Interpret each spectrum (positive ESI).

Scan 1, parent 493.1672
205.0470 = 100 C9H10NaO4+, 206.0505 = 3, 266.0761 = 13 C11H15NaO6+•, 493.1674 = 87 precursor
-> Ion C22H30NaO11+, likely [M+Na]+ of C22H30O11; structure open. Confidence 0.96. Observed at 117 s.
Chance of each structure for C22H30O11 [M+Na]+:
- 0.18 COc1cc(C(O)C(CO)Oc2c(OC)cc(C(O)C(O)CO)cc2OC)cc(OC)c1O (in silico)
- 0.82 not listed

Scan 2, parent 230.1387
70.0655 = 29 C4H8N+ (loss of C7H12O4), 72.0811 = 21 C4H10N+ (loss of C7H10O4), 84.0446 = 8 C4H6NO+ (loss of C7H14O3), 84.9601 = 10, 86.0965 = 58 C5H12N+ (loss of C6H8O4), 97.0651 = 35 C6H9O+ (loss of C5H11NO3), 100.0756 = 5 C5H10NO+ (loss of C6H10O3), 116.0706 = 35 C5H10NO2+ (loss of C6H10O2), 166.1229 = 22 C10H16NO+ (loss of CH2O2 + H2O), 167.0706 = 11 C9H11O3+ (loss of C2H9NO), 168.0738 = 6, 170.1547 = 7, 184.1330 = 100 C10H18NO2+ (loss of CH2O2), 192.9111 = 8, 208.2080 = 5, 210.9201 = 6, 226.0974 = 6, 230.1392 = 94 precursor
-> Ion C11H20NO4+, likely [M+H]+ of C11H19NO4; structure open. Class: Carboxylic acids and derivatives. Confidence 0.93. Observed at 52 s.

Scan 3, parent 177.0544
56.9652 = 2, 91.0541 = 3 C7H7+ (loss of C3H2O3), 119.0490 = 3 C8H7O+ (loss of C2H2O2), 120.0807 = 3, 121.0653 = 2 C8H9O+ (loss of C2O2), 129.8609 = 3, 131.0853 = 3, 149.0597 = 19 C9H9O2+ (loss of CO), 149.0964 = 3, 159.0801 = 3, 159.0921 = 3, 162.0311 = 31 C9H6O3+•, 177.0544 = 100 precursor
-> The ion is C10H9O3+. Confidence 1.00. Observed at 51 s.

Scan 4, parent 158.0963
55.9348 = 2, 70.0654 = 4 C4H8N+ (loss of C7H4), 84.0443 = 1, 90.9471 = 1, 91.0544 = 1 C7H7+ (loss of C4H5N), 97.0076 = 4, 102.0913 = 5, 106.9921 = 2, 116.9857 = 1, 117.0696 = 1 C9H9+ (loss of C2H3N), 125.0026 = 13, 128.9511 = 1, 130.0644 = 1 C9H8N+ (loss of C2H4), 131.0856 = 3 C10H11+ (loss of HCN), 135.9459 = 1, 143.0729 = 27 C10H9N+•, 146.9622 = 1, 158.0964 = 100 precursor
-> The ion is C11H12N+. Possibly formed in the source. Confidence 0.95. Observed at 113 s.

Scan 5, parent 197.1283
55.0185 = 2 C3H3O+ (loss of C7H14N2O), 55.0548 = 2 C4H7+ (loss of C6H10N2O2), 70.0652 = 2 C4H8N+ (loss of C6H9NO2), 81.0700 = 2 C6H9+ (loss of C4H8N2O2), 83.0606 = 29 C4H7N2+ (loss of C6H10O2), 93.0702 = 2 C7H9+ (loss of C3H8N2O2), 95.0492 = 3 C6H7O+ (loss of C4H10N2O), 98.0603 = 3 C5H8NO+ (loss of C5H9NO), 109.0650 = 4 C7H9O+ (loss of C3H8N2O), 123.0438 = 3 C7H7O2+ (loss of C3H10N2), 136.0754 = 3 C8H10NO+ (loss of C2H7NO), 137.0597 = 12 C8H9O2+ (loss of C2H8N2), 140.0461 = 8, 151.0388 = 2, 151.0755 = 5 C9H11O2+ (loss of CH6N2), 151.0863 = 2 C8H11N2O+ (loss of C2H6O), 179.1178 = 13 C10H15N2O+ (loss of H2O), 197.1286 = 100 precursor
-> The ion is C10H17N2O2+. Confidence 1.00. Observed at 60 s.

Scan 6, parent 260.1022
78.0654 = 6, 104.1068 = 17, 120.0446 = 31 C7H6NO+ (loss of C6H8N2O2), 141.0657 = 100 C6H9N2O2+ (loss of C7H5NO), 158.0604 = 7 C10H8NO+ (loss of C3H6N2O2), 215.0761 = 7, 232.1080 = 41 C12H14N3O2+ (loss of CO), 260.1037 = 73 precursor
-> Tentative composition C13H14N3O3+. Confidence 0.60. Observed at 88 s.

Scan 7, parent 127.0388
53.0391 = 24 C4H5+ (loss of C2H2O3), 53.9396 = 4, 55.0546 = 7 C4H7+ (loss of C2O3), 57.9352 = 5, 69.0338 = 6 C4H5O+ (loss of C2H2O2), 71.0494 = 21 C4H7O+ (loss of C2O2), 81.0337 = 56 C5H5O+ (loss of CH2O2), 81.0699 = 27, 84.8946 = 4, 84.9598 = 9, 85.0646 = 9, 99.0440 = 100 C5H7O2+ (loss of CO), 109.0283 = 29 C6H5O2+ (loss of H2O), 109.0645 = 5, 109.1009 = 5, 112.0157 = 31 C5H4O3+•, 116.9721 = 7, 127.0389 = 69 precursor
-> The ion is C6H7O3+. Confidence 1.00. Observed at 109 s.

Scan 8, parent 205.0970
116.0529 = 6, 118.0647 = 8 C8H8N+ (loss of C3H5NO2), 121.0648 = 5, 131.0852 = 7, 132.0804 = 5 C9H10N+ (loss of C2H3NO2), 144.0810 = 11 C10H10N+ (loss of CH3NO2), 146.0601 = 67 C9H8NO+ (loss of C2H5NO), 177.0888 = 6, 178.0512 = 6, 188.0706 = 100 C11H10NO2+ (loss of NH3), 205.0988 = 9 precursor
-> Neutral formula C11H12N2O2 ([M+H]+); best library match Tryptophan, SMILES NC(Cc1c[nH]c2ccccc12)C(=O)O. Could also be O=C(O)CNCc1c[nH]c2ccccc12. Belongs to Organoheterocyclic compounds / Indoles and derivatives. Observed at 53 s.

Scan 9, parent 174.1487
60.0561 = 2, 86.0601 = 66 C4H8NO+ (loss of C5H12O), 87.0441 = 100 C4H7O2+ (loss of C5H13N), 88.1120 = 34 C5H14N+ (loss of C4H6O2), 101.0430 = 2, 116.0704 = 3, 131.0844 = 2, 147.0807 = 2, 156.1385 = 14 C9H18NO+ (loss of H2O), 174.1488 = 100 precursor
-> Ion C9H20NO2+, likely [M+H]+ of C9H19NO2; structure open. Class: Carboxylic acids and derivatives. Confidence 0.99. Observed at 55 s.
Chance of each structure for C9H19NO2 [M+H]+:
- 0.31 4-(pentylamino)butanoic acid, CCCCCNCCCC(=O)O
- 0.05 4-(3-methylbutylamino)butanoic acid, CC(C)CCNCCCC(=O)O
- 0.64 not listed

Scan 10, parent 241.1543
111.0804 = 18 C7H11O+ (loss of C5H10N2O2), 128.0808 = 2, 174.0180 = 2, 179.1178 = 18 C10H15N2O+ (loss of C2H6O2), 179.1539 = 3, 181.0858 = 14 C10H13O3+ (loss of C2H8N2), 197.1284 = 100 C10H17N2O2+ (loss of C2H4O), 198.1313 = 4, 227.8336 = 2, 234.7850 = 2, 241.1548 = 94 precursor
-> The ion is C12H21N2O3+. Confidence 0.92. Observed at 82 s.
Chance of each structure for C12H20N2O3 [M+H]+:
- 0.19 C=COC(=O)CCCCCC1NC(=O)NC1C (in silico)
- 0.81 not listed

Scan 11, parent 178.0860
58.0655 = 7 C3H8N+ (loss of C7H4O2), 71.0493 = 3 C4H7O+ (loss of C6H5NO), 89.0596 = 6, 91.0543 = 4 C7H7+ (loss of C3H5NO2), 93.0697 = 2, 105.0696 = 3, 117.0571 = 3, 119.0488 = 20 C8H7O+ (loss of C2H5NO), 132.0807 = 12 C9H10N+ (loss of CH2O2), 133.1011 = 3, 134.0967 = 14 C9H12N+ (loss of CO2), 147.0440 = 5 C9H7O2+ (loss of CH5N), 150.0909 = 3 C9H12NO+ (loss of CO), 150.1019 = 3, 160.0757 = 67 C10H10NO+ (loss of H2O), 161.0796 = 2, 161.0956 = 2, 178.0860 = 100 precursor
-> Ion C10H12NO2+, likely [M+H]+ of C10H11NO2; structure open. Confidence 0.88. Observed at 106 s.
Chance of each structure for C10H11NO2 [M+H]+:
- 0.06 CN1CC23CC1C=CC2=CC(=O)O3
- 0.06 3-(methylaminomethyl)-3H-2-benzofuran-1-one, CNCC1OC(=O)c2ccccc21
- 0.88 not listed

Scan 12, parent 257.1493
55.0547 = 11 C4H7+, 69.0338 = 5 C4H5O+ (loss of C8H16N2O3), 83.0606 = 14 C4H7N2+ (loss of C8H14O4), 83.0857 = 22 C6H11+ (loss of C6H10N2O4), 84.0444 = 39 C4H6NO+ (loss of C8H15NO3), 86.0966 = 3, 101.0711 = 19 C4H9N2O+ (loss of C8H12O3), 111.0804 = 94 C7H11O+ (loss of C5H10N2O3), 112.0838 = 2, 128.1066 = 18 C7H14NO+ (loss of C5H7NO3), 129.0658 = 48 C5H9N2O2+ (loss of C7H12O2), 130.0499 = 100 C5H8NO3+ (loss of C7H13NO), 140.0681 = 10, 147.0763 = 49 C5H11N2O3+ (loss of C7H10O), 209.1492 = 2, 240.1231 = 3
-> Ion C12H21N2O4+, likely [M+H]+ of C12H20N2O4; structure open. Class: Carboxylic acids and derivatives. Confidence 0.74. Observed at 81 s.
Chance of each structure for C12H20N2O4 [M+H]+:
- 0.17 N(2)-[(2E)-3-methylhex-2-enoyl]-glutamine, CCCC(C)=CC(=O)NC(CCC(N)=O)C(=O)O
- 0.06 5-amino-2-(hept-2-enoylamino)-5-oxopentanoic acid, CCCCC=CC(=O)NC(CCC(N)=O)C(=O)O (in silico)
- 0.77 not listed

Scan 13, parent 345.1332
85.8833 = 5, 103.9891 = 5, 112.9338 = 4, 131.0491 = 39 C9H7O+, 148.0519 = 6, 176.0467 = 7, 181.0496 = 9 C9H9O4+ (loss of C10H12O2), 191.0702 = 85 C11H11O3+ (loss of C8H10O3), 253.0861 = 13 C16H13O3+ (loss of C3H8O3), 285.1125 = 23 C17H17O4+ (loss of C2H4O2), 295.0972 = 6 C18H15O4+ (loss of CH6O2), 313.1064 = 100 C18H17O5+ (loss of CH4O), 314.1112 = 5, 345.1359 = 41 precursor
-> Tentative composition C19H21O6+. Confidence 0.75. Observed at 108 s.

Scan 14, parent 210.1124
69.0701 = 12 C5H9+ (loss of C6H7NO3), 71.0493 = 3, 80.9312 = 3, 96.0443 = 100 C5H6NO+ (loss of C6H10O2), 123.0802 = 3, 137.0594 = 3, 147.0919 = 5, 149.0591 = 4, 151.0748 = 3, 192.1009 = 4, 197.0811 = 3, 210.1122 = 99 precursor
-> Tentative composition C11H16NO3+. Confidence 0.58. Observed at 72 s.
Chance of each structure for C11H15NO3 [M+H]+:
- 0.11 6-(4-oxo-1-pyridinyl)hexanoic acid, O=C(O)CCCCCn1ccc(=O)cc1
- 0.05 6-pyridin-3-yloxyhexanoic acid, O=C(O)CCCCCOc1cccnc1
- 0.84 not listed

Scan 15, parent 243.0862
61.0288 = 8 C2H5O2+ (loss of C9H10O4), 109.0649 = 8 C7H9O+ (loss of C4H6O5), 121.0645 = 19 C8H9O+ (loss of C3H6O5), 123.0438 = 16 C7H7O2+ (loss of C4H8O4), 133.0284 = 16 C8H5O2+ (loss of C3H10O4), 137.0597 = 26 C8H9O2+ (loss of C3H6O4), 140.0467 = 84 C7H8O3+•, 155.0701 = 100 C8H11O3+ (loss of C3H4O3), 165.0546 = 24 C9H9O3+ (loss of C2H6O3), 165.1388 = 18, 180.0415 = 20 C9H8O4+•, 180.1131 = 8, 181.0493 = 67 C9H9O4+ (loss of C2H6O2), 193.0493 = 30 C10H9O4+ (loss of CH6O2), 195.0652 = 19 C10H11O4+ (loss of CH4O2), 207.0652 = 24 C11H11O4+ (loss of 2 H2O), 225.0766 = 19 C11H13O5+ (loss of H2O), 226.1550 = 25
-> Ion C11H15O6+, likely [M+H]+ of C11H14O6; structure open. Class: Organooxygen compounds. Confidence 0.97. Observed at 66 s.
Chance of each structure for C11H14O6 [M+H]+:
- 0.48 2,3-dihydroxy-1-(4-hydroxy-3,5-dimethoxyphenyl)propan-1-one, COc1cc(C(=O)C(O)CO)cc(OC)c1O
- 0.04 methyl 2-hydroxy-2-(4-hydroxy-3,5-dimethoxyphenyl)acetate, COC(=O)C(O)c1cc(OC)c(O)c(OC)c1
- 0.48 not listed

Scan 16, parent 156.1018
69.0702 = 24 C5H9+ (loss of C3H5NO2), 72.9374 = 7, 81.0701 = 9 C6H9+ (loss of C2H5NO2), 93.0697 = 7 C7H9+ (loss of CH5NO2), 95.0491 = 7 C6H7O+ (loss of C2H7NO), 95.0855 = 22 C7H11+ (loss of CH3NO2), 97.0648 = 32 C6H9O+ (loss of C2H5NO), 99.0440 = 22 C5H7O2+ (loss of C3H7N), 110.0600 = 9 C6H8NO+ (loss of C2H6O), 111.0439 = 9 C6H7O2+ (loss of C2H7N), 111.0802 = 7 C7H11O+ (loss of CH3NO), 113.9633 = 6, 126.0910 = 14 C7H12NO+ (loss of CH2O), 127.0388 = 7, 138.0914 = 22 C8H12NO+ (loss of H2O), 139.0753 = 8 C8H11O2+ (loss of NH3), 140.0471 = 6, 156.1019 = 100 precursor
-> The ion is C8H14NO2+. Confidence 0.99. Observed at 83 s.

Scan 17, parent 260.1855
84.0809 = 2 C5H10N+ (loss of C8H16O4), 87.0442 = 12 C4H7O2+ (loss of C9H19NO2), 112.1117 = 10 C7H14N+ (loss of C6H12O4), 156.1384 = 3 C9H18NO+ (loss of C4H8O3), 182.1174 = 2 C10H16NO2+ (loss of C3H10O2), 198.1486 = 22 C11H20NO2+ (loss of C2H6O2), 224.1644 = 29 C13H22NO2+ (loss of 2 H2O), 242.1747 = 51 C13H24NO3+ (loss of H2O), 243.1785 = 3, 260.1853 = 100 precursor
-> The ion is C13H26NO4+. Confidence 1.00. Observed at 49 s.

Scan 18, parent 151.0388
55.0183 = 3 C3H3O+ (loss of C5H4O2), 65.0389 = 3 C5H5+ (loss of C3H2O3), 67.0545 = 9 C5H7+ (loss of C3O3), 81.0335 = 2 C5H5O+ (loss of C3H2O2), 83.0493 = 2, 91.0543 = 1, 95.0491 = 7 C6H7O+ (loss of C2O2), 95.0855 = 6, 105.0696 = 10, 108.0205 = 2, 109.0647 = 6, 112.0156 = 3, 123.0440 = 45 C7H7O2+ (loss of CO), 123.0804 = 27, 127.8604 = 1, 133.0655 = 2, 141.0548 = 8, 151.0391 = 100 precursor
-> The ion is C8H7O3+. Confidence 1.00. Observed at 90 s.
Chance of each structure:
- 0.07 2,6-bis(hydroxymethyl)cyclohexa-2,5-diene-1,4-dione, O=C1C=C(CO)C(=O)C(CO)=C1 as [M+H-H2O]+
- 0.04 4-methyl-3,6-dioxocyclohexa-1,4-diene-1-carbaldehyde, CC1=CC(=O)C(C=O)=CC1=O as [M+H]+
- 0.03 3,5-dihydroxy-4,6-dimethylcyclohexa-3,5-diene-1,2-dione, CC1=C(O)C(=O)C(=O)C(C)=C1O as [M+H-H2O]+
- 0.86 not listed

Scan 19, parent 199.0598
56.9652 = 9, 74.0967 = 52, 95.0491 = 31 C6H7O+ (loss of C3H4O4), 100.0757 = 10, 123.0439 = 24 C7H7O2+ (loss of C2H4O3), 140.0466 = 100 C7H8O3+•, 143.0861 = 9, 155.0703 = 13 C8H11O3+ (loss of CO2), 156.0939 = 27, 171.1171 = 28, 173.0485 = 22, 181.0497 = 8 C9H9O4+ (loss of H2O), 181.0868 = 7, 181.1012 = 8, 181.1333 = 6, 184.0879 = 8, 193.8167 = 8, 199.0579 = 8 precursor
-> Ion C9H11O5+, likely [M+H]+ of C9H10O5; structure open. Class: Benzene and substituted derivatives. Confidence 0.98. Observed at 103 s.
Chance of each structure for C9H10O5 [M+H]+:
- 0.17 Syringic acid, COc1cc(C(=O)O)cc(OC)c1O
- 0.13 3-Hydroxy-4,5-dimethoxybenzoic acid, COc1cc(C(=O)O)cc(O)c1OC
- 0.70 not listed

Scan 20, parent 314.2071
70.0655 = 16 C4H8N+, 95.0604 = 5 C5H7N2+, 110.0715 = 47 C5H8N3+, 112.0867 = 17 C5H10N3+, 156.0770 = 30 C6H10N3O2+ (loss of C9H18O2), 214.8583 = 5, 268.2015 = 33 C14H26N3O2+ (loss of CH2O2), 270.2184 = 4 C14H28N3O2+ (loss of CO2), 299.6989 = 4, 314.2065 = 100 precursor
-> The ion is C15H28N3O4+. Confidence 0.99. Observed at 60 s.

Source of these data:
Organism: Homo sapiens
Acquired on: Q Exactive
Sample metadata: time: visit 2; material: stool; method: C18 reverse phase, positive mode, Q Exactive; treatment: sleep restriction/sleep loss; extract: ethanol-water (9:1)
Study: ONR Primary - Stool
